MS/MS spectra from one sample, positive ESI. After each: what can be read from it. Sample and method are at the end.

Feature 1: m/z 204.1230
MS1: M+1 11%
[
[60.0815, 10%] [C3H10N+]
[85.0289, 100%] [C4H5O2+]
[144.1018, 5%] [C7H14NO2+ loss of C2H4O2]
[145.0495, 19%] [C6H9O4+ loss of C3H9N]
[204.1230, 36%] [precursor]
]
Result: Composition C9H18NO4+; not identified further. Estimated probability 1.00. RT 288 s. CE 35.

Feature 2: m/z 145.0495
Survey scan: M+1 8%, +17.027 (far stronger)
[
[57.0342, 2%]
[59.0498, 2%]
[61.0291, 4%] [C2H5O2+ loss of C4H4O2]
[71.0134, 3%] [C3H3O2+ loss of C3H6O2]
[71.0498, 4%] [C4H7O+ loss of C2H2O3]
[85.0289, 57%] [C4H5O2+ loss of C2H4O2]
[95.0132, 34%] [C5H3O2+ loss of CH6O2]
[99.0444, 55%] [C5H7O2+ loss of CH2O2]
[103.0393, 8%] [C4H7O3+ loss of C2H2O]
[113.0235, 19%] [C5H5O3+ loss of CH4O]
[117.0547, 5%] [C5H9O3+ loss of CO]
[121.9663, 8%]
[127.0391, 12%] [C6H7O3+ loss of H2O]
[145.0495, 100%] [precursor]
]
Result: Composition C6H9O4+; not identified further. Estimated probability 1.00. RT 286 s. CE 35.

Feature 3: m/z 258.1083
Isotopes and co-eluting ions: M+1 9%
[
[126.0662, 100%] [C5H8N3O+]
]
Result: Composition C10H16N3O5+; not identified further. Estimated probability 0.92. RT 283 s. CE 35.
Ranked candidates for C10H15N3O5 [M+H]+: 5-Methylcytidine, Cc1cn(C2OC(CO)C(O)C2O)c(=O)nc1N: 33%; other: 67%

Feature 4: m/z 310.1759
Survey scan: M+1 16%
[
[70.0658, 42%] [C4H8N+]
[98.0604, 11%] [C5H8NO+]
[116.0708, 14%] [C5H10NO2+]
[126.0550, 18%] [C6H8NO2+]
[137.0458, 4%]
[167.1179, 5%] [C9H15N2O+]
[195.1129, 6%] [C10H15N2O2+]
[213.1232, 100%] [C10H17N2O3+ loss of C5H7NO]
[310.1761, 4%] [precursor]
]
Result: Likely formula C15H23N3O4 ([M+H]+, ion C15H24N3O4+). Estimated probability 0.99. RT 300 s. CE 35.
Ranked candidates for C15H23N3O4 [M+H]+: Pro-Pro-Pro, O=C(O)C1CCCN1C(=O)C1CCCN1C(=O)C1CCCN1: 59%; other: 41%

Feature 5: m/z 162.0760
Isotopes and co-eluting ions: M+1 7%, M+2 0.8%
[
[56.0502, 9%] [C3H6N+]
[74.0243, 10%] [C2H4NO2+ loss of C4H8O2]
[74.0606, 36%] [C3H8NO+ loss of C3H4O3]
[84.0449, 100%] [C4H6NO+ loss of C2H6O3]
[85.0289, 3%]
[102.0553, 91%] [C4H8NO2+ loss of C2H4O2]
[116.0708, 86%] [C5H10NO2+ loss of CH2O2]
[120.0656, 29%] [C4H10NO3+ loss of C2H2O]
[130.0498, 45%] [C5H8NO3+ loss of CH4O]
[144.0656, 2%]
[145.0495, 17%] [C6H9O4+ loss of NH3]
[162.0759, 17%] [precursor]
]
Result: Composition C6H12NO4+; not identified further. Estimated probability 1.00. RT 305 s. CE 35.

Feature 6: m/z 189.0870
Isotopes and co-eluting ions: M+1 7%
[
[84.0449, 18%] [C4H6NO+]
[129.0659, 3%] [C5H9N2O2+ loss of C2H4O2]
[130.0499, 100%] [C5H8NO3+ loss of C2H5NO]
[147.0764, 5%] [C5H11N2O3+ loss of C2H2O]
[172.0605, 3%] [C7H10NO4+ loss of NH3]
]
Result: [M+H]+, C7H12N2O4, CC(=O)NC(CCC(N)=O)C(=O)O, Aceglutamide [level 2]. RT 294 s. CE 35.

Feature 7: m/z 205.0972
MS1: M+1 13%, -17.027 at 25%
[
[118.0652, 7%] [C8H8N+ loss of C3H5NO2]
[132.0807, 5%] [C9H10N+ loss of C2H3NO2]
[144.0807, 16%] [C10H10N+ loss of CH3NO2]
[146.0599, 97%] [C9H8NO+ loss of C2H5NO]
[159.0915, 12%] [C10H11N2+ loss of CH2O2]
[170.0598, 6%] [C11H8NO+ loss of H2O + NH3]
[188.0704, 100%] [C11H10NO2+ loss of NH3]
]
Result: Level 2: Tryptophan | C11H12N2O2 | [M+H]+ | NC(Cc1c[nH]c2ccccc12)C(=O)O The isomer O=C(O)CNCc1c[nH]c2ccccc12 fits about as well. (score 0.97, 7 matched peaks). RT 302 s. CE 35.

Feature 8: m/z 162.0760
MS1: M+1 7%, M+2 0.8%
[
[56.0502, 5%] [C3H6N+]
[74.0242, 5%]
[74.0606, 11%]
[84.0449, 100%] [C4H6NO+ loss of C2H6O3]
[102.0552, 31%] [C4H8NO2+ (*CCC(N)C(=O)O)]
[116.0708, 90%] [C5H10NO2+ loss of CH2O2]
[120.0656, 9%]
[130.0498, 43%] [C5H8NO3+ loss of CH4O]
[145.0494, 17%] [C6H9O4+ loss of NH3]
[162.0760, 14%] [precursor]
]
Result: Neutral formula C6H11NO4 ([M+H]+); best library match Glutamic acid gamma methyl ester, SMILES NC(CCC(=O)OC)C(=O)O. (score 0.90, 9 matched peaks). RT 283 s. CE 35.

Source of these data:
Organism: Saccharomyces cerevisiae
MS platform: Thermo Q Exactive Orbitrap
This injection: medium: yeast Synthetic Complete Medium; genotype: histone H3 H113N mutant; material: yeast cells; extract: 80% methanol
Study: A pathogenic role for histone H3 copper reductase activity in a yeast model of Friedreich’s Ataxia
